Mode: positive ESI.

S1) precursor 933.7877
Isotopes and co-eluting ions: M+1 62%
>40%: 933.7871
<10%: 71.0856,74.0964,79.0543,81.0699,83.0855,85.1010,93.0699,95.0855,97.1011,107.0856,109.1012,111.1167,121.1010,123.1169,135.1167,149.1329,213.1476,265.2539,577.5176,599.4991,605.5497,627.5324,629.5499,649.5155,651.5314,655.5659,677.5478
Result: Ion formula probably C59H106NaO6+. It comes off at 10.9 min. Energy setting: 30.
Fragment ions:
  m/z 71.0856 C5H11+
  m/z 79.0543 C6H7+
  m/z 81.0699 C6H9+
  m/z 83.0855 C6H11+
  m/z 85.1010 C6H13+
  m/z 93.0699 C7H9+
  m/z 95.0855 C7H11+
  m/z 97.1011 C7H13+
  m/z 107.0856 C8H11+
  m/z 109.1012 C8H13+
  m/z 111.1167 C8H15+
  m/z 121.1010 C9H13+
  m/z 123.1169 C9H15+
  m/z 135.1167 C10H15+
  m/z 149.1329 C11H17+
  m/z 213.1476 C12H21O3+
  m/z 599.4991 C37H68NaO4+
  m/z 605.5497 C39H73O4+
  m/z 627.5324 C39H72NaO4+
  m/z 629.5499 C41H73O4+
  m/z 649.5155 C41H70NaO4+
  m/z 651.5314 C41H72NaO4+
  m/z 655.5659 C43H75O4+
  m/z 677.5478 C43H74NaO4+
  m/z 933.7871 precursor

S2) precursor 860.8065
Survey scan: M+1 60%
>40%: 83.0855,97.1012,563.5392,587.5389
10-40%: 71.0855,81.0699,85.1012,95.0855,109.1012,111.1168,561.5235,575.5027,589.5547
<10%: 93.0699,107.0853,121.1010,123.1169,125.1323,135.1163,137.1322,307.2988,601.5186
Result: C55H106NO5+; most likely C55H102O5 as [M+NH4]+. No structure assigned. Class: Glycerolipids. It comes off at 10.9 min. Energy setting: 30.
Fragment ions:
  m/z 71.0855 C5H11+
  m/z 81.0699 C6H9+
  m/z 83.0855 C6H11+
  m/z 85.1012 C6H13+
  m/z 93.0699 C7H9+
  m/z 95.0855 C7H11+
  m/z 97.1012 C7H13+
  m/z 109.1012 C8H13+
  m/z 111.1168 C8H15+
  m/z 121.1010 C9H13+
  m/z 123.1169 C9H15+
  m/z 125.1323 C9H17+
  m/z 135.1163 C10H15+
  m/z 307.2988 C21H39O+
  m/z 561.5235 C37H69O3+
  m/z 563.5392 C37H71O3+
  m/z 575.5027 C37H67O4+
  m/z 587.5389 C39H71O3+
  m/z 589.5547 C39H73O3+

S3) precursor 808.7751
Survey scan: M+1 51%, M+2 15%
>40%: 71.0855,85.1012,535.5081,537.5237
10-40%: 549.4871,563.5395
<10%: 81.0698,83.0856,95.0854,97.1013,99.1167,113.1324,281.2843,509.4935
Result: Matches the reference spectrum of TG O-48:1: C51H98O5, ion [M+NH4]+. It comes off at 10.9 min. Energy setting: 30.
Fragment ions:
  m/z 71.0855 C5H11+
  m/z 81.0698 C6H9+
  m/z 83.0856 C6H11+
  m/z 85.1012 C6H13+
  m/z 95.0854 C7H11+
  m/z 97.1013 C7H13+
  m/z 99.1167 C7H15+
  m/z 113.1324 C8H17+
  m/z 281.2843 C19H37O+
  m/z 509.4935 C33H65O3+
  m/z 535.5081 C35H67O3+
  m/z 537.5237 C35H69O3+
  m/z 563.5395 C37H71O3+

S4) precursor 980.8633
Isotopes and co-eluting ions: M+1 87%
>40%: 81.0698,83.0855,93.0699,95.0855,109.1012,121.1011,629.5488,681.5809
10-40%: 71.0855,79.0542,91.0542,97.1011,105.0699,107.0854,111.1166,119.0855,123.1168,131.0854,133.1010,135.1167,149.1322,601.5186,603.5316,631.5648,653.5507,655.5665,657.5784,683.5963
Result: Level 3: TG 60:6 | C63H110O6 | [M+NH4]+. Sum composition; the individual chains are not resolved. It comes off at 10.9 min. Energy setting: 30.
Fragment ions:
  m/z 71.0855 C5H11+
  m/z 79.0542 C6H7+
  m/z 81.0698 C6H9+
  m/z 83.0855 C6H11+
  m/z 91.0542 C7H7+
  m/z 93.0699 C7H9+
  m/z 95.0855 C7H11+
  m/z 97.1011 C7H13+
  m/z 105.0699 C8H9+
  m/z 107.0854 C8H11+
  m/z 109.1012 C8H13+
  m/z 111.1166 C8H15+
  m/z 119.0855 C9H11+
  m/z 121.1011 C9H13+
  m/z 123.1168 C9H15+
  m/z 131.0854 C10H11+
  m/z 133.1010 C10H13+
  m/z 135.1167 C10H15+
  m/z 149.1322 C11H17+
  m/z 601.5186 C39H69O4+
  m/z 629.5488 C41H73O4+
  m/z 631.5648 C41H75O4+
  m/z 653.5507 C43H73O4+
  m/z 655.5665 C43H75O4+
  m/z 681.5809 C45H77O4+
  m/z 683.5963 C45H79O4+

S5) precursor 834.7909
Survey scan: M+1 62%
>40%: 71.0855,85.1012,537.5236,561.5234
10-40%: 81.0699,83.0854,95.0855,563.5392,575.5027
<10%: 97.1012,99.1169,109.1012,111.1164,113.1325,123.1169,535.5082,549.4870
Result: C53H104NO5+; most likely C53H100O5 as [M+NH4]+. No structure assigned. It comes off at 10.9 min. Energy setting: 30.
Fragment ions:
  m/z 71.0855 C5H11+
  m/z 81.0699 C6H9+
  m/z 83.0854 C6H11+
  m/z 85.1012 C6H13+
  m/z 95.0855 C7H11+
  m/z 97.1012 C7H13+
  m/z 99.1169 C7H15+
  m/z 109.1012 C8H13+
  m/z 535.5082 C35H67O3+
  m/z 537.5236 C35H69O3+
  m/z 561.5234 C37H69O3+
  m/z 563.5392 C37H71O3+

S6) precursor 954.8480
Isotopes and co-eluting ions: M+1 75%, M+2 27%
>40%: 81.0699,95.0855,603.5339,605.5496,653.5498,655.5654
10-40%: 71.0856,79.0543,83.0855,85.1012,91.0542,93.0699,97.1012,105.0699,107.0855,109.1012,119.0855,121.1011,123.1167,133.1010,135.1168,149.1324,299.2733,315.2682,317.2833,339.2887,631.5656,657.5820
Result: [M+NH4]+ of TG 58:5, C61H108O6 (rule-based lipid annotation). Only the total of carbons and double bonds is known. It comes off at 10.9 min. Energy setting: 30.
Fragment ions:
  m/z 71.0856 C5H11+
  m/z 79.0543 C6H7+
  m/z 81.0699 C6H9+
  m/z 83.0855 C6H11+
  m/z 85.1012 C6H13+
  m/z 91.0542 C7H7+
  m/z 93.0699 C7H9+
  m/z 95.0855 C7H11+
  m/z 97.1012 C7H13+
  m/z 105.0699 C8H9+
  m/z 107.0855 C8H11+
  m/z 109.1012 C8H13+
  m/z 119.0855 C9H11+
  m/z 121.1011 C9H13+
  m/z 123.1167 C9H15+
  m/z 133.1010 C10H13+
  m/z 135.1168 C10H15+
  m/z 149.1324 C11H17+
  m/z 299.2733 C22H35+
  m/z 315.2682 C22H35O+
  m/z 317.2833 C22H37O+
  m/z 339.2887 C21H39O3+
  m/z 603.5339 C39H71O4+
  m/z 605.5496 C39H73O4+
  m/z 631.5656 C41H75O4+
  m/z 653.5498 C43H73O4+
  m/z 655.5654 C43H75O4+
  m/z 657.5820 C43H77O4+

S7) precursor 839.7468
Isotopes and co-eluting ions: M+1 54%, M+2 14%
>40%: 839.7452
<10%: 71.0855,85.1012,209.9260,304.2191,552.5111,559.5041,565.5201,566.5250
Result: Ion formula probably C53H100NaO5+. It comes off at 11.0 min. Energy setting: 30.
Fragment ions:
  m/z 71.0855 C5H11+
  m/z 85.1012 C6H13+
  m/z 565.5201 C36H69O4+
  m/z 839.7452 precursor

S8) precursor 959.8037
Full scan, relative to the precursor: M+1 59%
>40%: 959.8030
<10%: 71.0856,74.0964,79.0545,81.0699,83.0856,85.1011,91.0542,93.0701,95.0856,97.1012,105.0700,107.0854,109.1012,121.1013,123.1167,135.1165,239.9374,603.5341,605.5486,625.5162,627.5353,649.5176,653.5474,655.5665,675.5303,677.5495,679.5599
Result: Ion formula probably C61H108NaO6+. It comes off at 11.0 min. Energy setting: 30.
Fragment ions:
  m/z 71.0856 C5H11+
  m/z 79.0545 C6H7+
  m/z 81.0699 C6H9+
  m/z 83.0856 C6H11+
  m/z 85.1011 C6H13+
  m/z 91.0542 C7H7+
  m/z 93.0701 C7H9+
  m/z 95.0856 C7H11+
  m/z 97.1012 C7H13+
  m/z 105.0700 C8H9+
  m/z 107.0854 C8H11+
  m/z 109.1012 C8H13+
  m/z 121.1013 C9H13+
  m/z 123.1167 C9H15+
  m/z 135.1165 C10H15+
  m/z 603.5341 C39H71O4+
  m/z 625.5162 C39H70NaO4+
  m/z 627.5353 C41H71O4+
  m/z 653.5474 C41H74NaO4+
  m/z 655.5665 C43H75O4+
  m/z 675.5303 C43H72NaO4+
  m/z 959.8030 precursor

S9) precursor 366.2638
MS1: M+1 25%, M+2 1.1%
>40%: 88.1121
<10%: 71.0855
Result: Ion formula C21H36NO4+; adduct and structure open. It comes off at 11.0 min. Energy setting: 30.
Fragment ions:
  m/z 71.0855 C5H11+
  m/z 88.1121 C5H14N+

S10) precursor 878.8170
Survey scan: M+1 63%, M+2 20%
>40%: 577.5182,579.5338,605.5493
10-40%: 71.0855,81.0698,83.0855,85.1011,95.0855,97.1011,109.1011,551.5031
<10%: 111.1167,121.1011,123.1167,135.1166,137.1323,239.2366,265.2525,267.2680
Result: triacylglycerol; TG 52:1; C55H104O6; [M+NH4]+. Only the total of carbons and double bonds is known. It comes off at 11.1 min. Energy setting: 30.
Fragment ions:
  m/z 71.0855 C5H11+
  m/z 81.0698 C6H9+
  m/z 83.0855 C6H11+
  m/z 85.1011 C6H13+
  m/z 95.0855 C7H11+
  m/z 97.1011 C7H13+
  m/z 109.1011 C8H13+
  m/z 111.1167 C8H15+
  m/z 121.1011 C9H13+
  m/z 123.1167 C9H15+
  m/z 135.1166 C10H15+
  m/z 137.1323 C10H17+
  m/z 239.2366 C16H31O+
  m/z 265.2525 C18H33O+
  m/z 551.5031 C35H67O4+
  m/z 577.5182 C37H69O4+
  m/z 579.5338 C37H71O4+
  m/z 605.5493 C39H73O4+

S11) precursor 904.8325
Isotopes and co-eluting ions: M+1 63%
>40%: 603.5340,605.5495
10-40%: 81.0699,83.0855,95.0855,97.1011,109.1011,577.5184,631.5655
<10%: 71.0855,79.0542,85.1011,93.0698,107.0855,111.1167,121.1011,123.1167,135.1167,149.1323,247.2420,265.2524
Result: Level 3: TG 54:2 | C57H106O6 | [M+NH4]+. Only the total of carbons and double bonds is known. It comes off at 11.1 min. Energy setting: 30.
Fragment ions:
  m/z 71.0855 C5H11+
  m/z 81.0699 C6H9+
  m/z 83.0855 C6H11+
  m/z 85.1011 C6H13+
  m/z 93.0698 C7H9+
  m/z 95.0855 C7H11+
  m/z 97.1011 C7H13+
  m/z 109.1011 C8H13+
  m/z 111.1167 C8H15+
  m/z 121.1011 C9H13+
  m/z 123.1167 C9H15+
  m/z 135.1167 C10H15+
  m/z 265.2524 C18H33O+
  m/z 577.5184 C37H69O4+
  m/z 603.5340 C39H71O4+
  m/z 605.5495 C39H73O4+
  m/z 631.5655 C41H75O4+

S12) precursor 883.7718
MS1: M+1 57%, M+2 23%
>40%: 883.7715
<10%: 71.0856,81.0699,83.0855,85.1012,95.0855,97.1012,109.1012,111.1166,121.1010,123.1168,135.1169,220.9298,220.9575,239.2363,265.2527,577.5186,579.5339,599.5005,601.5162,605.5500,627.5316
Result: C55H104NaO6+; most likely C55H104O6 as [M+Na]+. No structure assigned. It comes off at 11.1 min. Energy setting: 30.
Fragment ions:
  m/z 71.0856 C5H11+
  m/z 81.0699 C6H9+
  m/z 83.0855 C6H11+
  m/z 85.1012 C6H13+
  m/z 95.0855 C7H11+
  m/z 97.1012 C7H13+
  m/z 109.1012 C8H13+
  m/z 111.1166 C8H15+
  m/z 121.1010 C9H13+
  m/z 123.1168 C9H15+
  m/z 135.1169 C10H15+
  m/z 239.2363 C16H31O+
  m/z 265.2527 C18H33O+
  m/z 577.5186 C37H69O4+
  m/z 579.5339 C37H71O4+
  m/z 599.5005 C37H68NaO4+
  m/z 601.5162 C37H70NaO4+
  m/z 605.5500 C39H73O4+
  m/z 627.5316 C39H72NaO4+
  m/z 883.7715 precursor

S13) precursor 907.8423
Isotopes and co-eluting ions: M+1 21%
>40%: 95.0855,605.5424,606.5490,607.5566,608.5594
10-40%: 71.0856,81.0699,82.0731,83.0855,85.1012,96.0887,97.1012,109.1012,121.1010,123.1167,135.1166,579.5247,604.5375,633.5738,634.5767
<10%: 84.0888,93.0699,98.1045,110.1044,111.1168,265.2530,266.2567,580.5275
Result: Ion C56H111N2O6+; neutral C56H107NO6, RDBE 4; structure open. It comes off at 11.1 min. Energy setting: 30.
Fragment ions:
  m/z 71.0856 C5H11+
  m/z 81.0699 C6H9+
  m/z 83.0855 C6H11+
  m/z 85.1012 C6H13+
  m/z 93.0699 C7H9+
  m/z 95.0855 C7H11+
  m/z 97.1012 C7H13+
  m/z 109.1012 C8H13+
  m/z 111.1168 C8H15+
  m/z 121.1010 C9H13+
  m/z 123.1167 C9H15+
  m/z 135.1166 C10H15+
  m/z 265.2530 C18H33O+
  m/z 608.5594 C38H74NO4+
  m/z 634.5767 C40H76NO4+

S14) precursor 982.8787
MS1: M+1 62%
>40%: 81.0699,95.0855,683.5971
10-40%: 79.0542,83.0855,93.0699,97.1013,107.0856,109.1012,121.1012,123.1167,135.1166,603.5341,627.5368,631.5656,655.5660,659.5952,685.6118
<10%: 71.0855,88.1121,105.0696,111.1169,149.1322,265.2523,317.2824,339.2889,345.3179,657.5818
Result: triacylglycerol; TG 60:5; C63H112O6; [M+NH4]+. Only the total of carbons and double bonds is known. It comes off at 11.2 min. Energy setting: 30.
Fragment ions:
  m/z 71.0855 C5H11+
  m/z 79.0542 C6H7+
  m/z 81.0699 C6H9+
  m/z 83.0855 C6H11+
  m/z 88.1121 C5H14N+
  m/z 93.0699 C7H9+
  m/z 95.0855 C7H11+
  m/z 97.1013 C7H13+
  m/z 105.0696 C8H9+
  m/z 107.0856 C8H11+
  m/z 109.1012 C8H13+
  m/z 111.1169 C8H15+
  m/z 121.1012 C9H13+
  m/z 123.1167 C9H15+
  m/z 135.1166 C10H15+
  m/z 149.1322 C11H17+
  m/z 265.2523 C18H33O+
  m/z 339.2889 C21H39O3+
  m/z 603.5341 C39H71O4+
  m/z 631.5656 C41H75O4+
  m/z 655.5660 C43H75O4+
  m/z 657.5818 C43H77O4+
  m/z 659.5952 C43H79O4+
  m/z 683.5971 C45H79O4+
  m/z 685.6118 C45H81O4+

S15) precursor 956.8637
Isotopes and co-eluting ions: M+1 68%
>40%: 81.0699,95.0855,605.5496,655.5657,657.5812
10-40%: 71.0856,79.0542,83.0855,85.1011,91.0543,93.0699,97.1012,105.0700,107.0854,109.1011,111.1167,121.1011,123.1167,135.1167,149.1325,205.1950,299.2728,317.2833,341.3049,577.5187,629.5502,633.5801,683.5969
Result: Lipid: TG 58:4 (C61H110O6, [M+NH4]+). Only the total of carbons and double bonds is known. It comes off at 11.2 min. Energy setting: 30.
Fragment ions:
  m/z 71.0856 C5H11+
  m/z 79.0542 C6H7+
  m/z 81.0699 C6H9+
  m/z 83.0855 C6H11+
  m/z 85.1011 C6H13+
  m/z 91.0543 C7H7+
  m/z 93.0699 C7H9+
  m/z 95.0855 C7H11+
  m/z 97.1012 C7H13+
  m/z 105.0700 C8H9+
  m/z 107.0854 C8H11+
  m/z 109.1011 C8H13+
  m/z 111.1167 C8H15+
  m/z 121.1011 C9H13+
  m/z 123.1167 C9H15+
  m/z 135.1167 C10H15+
  m/z 149.1325 C11H17+
  m/z 205.1950 C15H25+
  m/z 299.2728 C22H35+
  m/z 317.2833 C22H37O+
  m/z 341.3049 C21H41O3+
  m/z 577.5187 C37H69O4+
  m/z 605.5496 C39H73O4+
  m/z 629.5502 C41H73O4+
  m/z 633.5801 C41H77O4+
  m/z 655.5657 C43H75O4+
  m/z 657.5812 C43H77O4+
  m/z 683.5969 C45H79O4+

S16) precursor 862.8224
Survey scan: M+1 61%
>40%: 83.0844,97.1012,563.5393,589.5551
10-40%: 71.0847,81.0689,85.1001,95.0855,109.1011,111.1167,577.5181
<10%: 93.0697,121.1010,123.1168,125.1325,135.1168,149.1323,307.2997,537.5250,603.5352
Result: C55H108NO5+; most likely C55H104O5 as [M+NH4]+. No structure assigned. Class: Glycerolipids. It comes off at 11.3 min. Energy setting: 30.
Fragment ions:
  m/z 71.0847 C5H11+
  m/z 81.0689 C6H9+
  m/z 95.0855 C7H11+
  m/z 97.1012 C7H13+
  m/z 109.1011 C8H13+
  m/z 111.1167 C8H15+
  m/z 121.1010 C9H13+
  m/z 123.1168 C9H15+
  m/z 125.1325 C9H17+
  m/z 135.1168 C10H15+
  m/z 563.5393 C37H71O3+
  m/z 577.5181 C37H69O4+
  m/z 589.5551 C39H73O3+

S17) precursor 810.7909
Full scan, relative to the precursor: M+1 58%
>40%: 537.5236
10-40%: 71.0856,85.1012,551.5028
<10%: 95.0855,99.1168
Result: TG O-48:0, C51H100O5, [M+NH4]+ (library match). Only the total of carbons and double bonds is known. It comes off at 11.3 min. Energy setting: 30.
Fragment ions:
  m/z 71.0856 C5H11+
  m/z 85.1012 C6H13+
  m/z 95.0855 C7H11+
  m/z 99.1168 C7H15+
  m/z 537.5236 C35H69O3+

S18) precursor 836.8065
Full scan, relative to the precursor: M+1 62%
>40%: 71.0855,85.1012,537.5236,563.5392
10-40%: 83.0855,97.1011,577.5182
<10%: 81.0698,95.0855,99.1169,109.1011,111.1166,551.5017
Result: C53H106NO5+; most likely C53H102O5 as [M+NH4]+. No structure assigned. It comes off at 11.3 min. Energy setting: 30.
Fragment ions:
  m/z 71.0855 C5H11+
  m/z 81.0698 C6H9+
  m/z 83.0855 C6H11+
  m/z 85.1012 C6H13+
  m/z 95.0855 C7H11+
  m/z 97.1011 C7H13+
  m/z 99.1169 C7H15+
  m/z 109.1011 C8H13+
  m/z 111.1166 C8H15+
  m/z 537.5236 C35H69O3+
  m/z 551.5017 C35H67O4+
  m/z 563.5392 C37H71O3+

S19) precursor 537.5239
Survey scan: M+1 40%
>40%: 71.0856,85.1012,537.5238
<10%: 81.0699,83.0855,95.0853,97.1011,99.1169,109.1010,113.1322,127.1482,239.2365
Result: The ion is best explained as C35H69O3+. Co-elutes with S17, which gives this ion as a fragment: possibly formed in the source. It comes off at 11.3 min. Energy setting: 30.
Fragment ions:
  m/z 71.0856 C5H11+
  m/z 83.0855 C6H11+
  m/z 85.1012 C6H13+
  m/z 95.0853 C7H11+
  m/z 99.1169 C7H15+
  m/z 113.1322 C8H17+
  m/z 537.5238 precursor

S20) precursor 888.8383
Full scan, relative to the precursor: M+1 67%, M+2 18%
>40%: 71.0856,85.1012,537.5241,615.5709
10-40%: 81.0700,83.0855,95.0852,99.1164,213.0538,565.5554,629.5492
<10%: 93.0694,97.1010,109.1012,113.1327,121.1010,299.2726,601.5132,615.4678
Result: C57H110NO5+; most likely C57H106O5 as [M+NH4]+. No structure assigned. It comes off at 11.4 min. Energy setting: 30.
Fragment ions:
  m/z 71.0856 C5H11+
  m/z 81.0700 C6H9+
  m/z 83.0855 C6H11+
  m/z 85.1012 C6H13+
  m/z 93.0694 C7H9+
  m/z 95.0852 C7H11+
  m/z 97.1010 C7H13+
  m/z 99.1164 C7H15+
  m/z 109.1012 C8H13+
  m/z 113.1327 C8H17+
  m/z 299.2726 C22H35+
  m/z 537.5241 C35H69O3+
  m/z 565.5554 C37H73O3+
  m/z 615.5709 C41H75O3+

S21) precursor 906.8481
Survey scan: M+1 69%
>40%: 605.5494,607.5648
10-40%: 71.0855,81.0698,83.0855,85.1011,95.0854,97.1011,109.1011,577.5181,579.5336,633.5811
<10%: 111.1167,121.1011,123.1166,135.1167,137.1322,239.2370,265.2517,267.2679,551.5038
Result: triacylglycerol; TG 54:1; C57H108O6; [M+NH4]+. It comes off at 11.5 min. Energy setting: 30.
Fragment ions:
  m/z 71.0855 C5H11+
  m/z 81.0698 C6H9+
  m/z 83.0855 C6H11+
  m/z 85.1011 C6H13+
  m/z 95.0854 C7H11+
  m/z 97.1011 C7H13+
  m/z 109.1011 C8H13+
  m/z 111.1167 C8H15+
  m/z 121.1011 C9H13+
  m/z 123.1166 C9H15+
  m/z 135.1167 C10H15+
  m/z 265.2517 C18H33O+
  m/z 551.5038 C35H67O4+
  m/z 577.5181 C37H69O4+
  m/z 579.5336 C37H71O4+
  m/z 605.5494 C39H73O4+
  m/z 607.5648 C39H75O4+
  m/z 633.5811 C41H77O4+

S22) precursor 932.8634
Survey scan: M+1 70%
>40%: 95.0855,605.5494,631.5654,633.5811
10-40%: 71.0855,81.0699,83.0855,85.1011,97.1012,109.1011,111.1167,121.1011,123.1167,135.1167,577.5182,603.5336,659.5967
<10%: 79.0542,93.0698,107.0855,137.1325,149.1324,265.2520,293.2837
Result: triacylglycerol; TG 56:2; C59H110O6; [M+NH4]+. It comes off at 11.5 min. Energy setting: 30.
Fragment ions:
  m/z 71.0855 C5H11+
  m/z 79.0542 C6H7+
  m/z 81.0699 C6H9+
  m/z 83.0855 C6H11+
  m/z 85.1011 C6H13+
  m/z 93.0698 C7H9+
  m/z 95.0855 C7H11+
  m/z 97.1012 C7H13+
  m/z 107.0855 C8H11+
  m/z 109.1011 C8H13+
  m/z 111.1167 C8H15+
  m/z 121.1011 C9H13+
  m/z 123.1167 C9H15+
  m/z 135.1167 C10H15+
  m/z 137.1325 C10H17+
  m/z 149.1324 C11H17+
  m/z 265.2520 C18H33O+
  m/z 293.2837 C20H37O+
  m/z 577.5182 C37H69O4+
  m/z 603.5336 C39H71O4+
  m/z 605.5494 C39H73O4+
  m/z 631.5654 C41H75O4+
  m/z 633.5811 C41H77O4+
  m/z 659.5967 C43H79O4+

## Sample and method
Source: Homo sapiens
Mass spectrometer: Thermo Q Exactive HF hybrid Orbitrap
Material: iPSC-derived cardiomyocytes
Time: 6 days
Method: reversed phase C18, positive mode
Genotype: HADHA knockout
Mass range: lowmz
Treatment: fatty acid supplementation
Data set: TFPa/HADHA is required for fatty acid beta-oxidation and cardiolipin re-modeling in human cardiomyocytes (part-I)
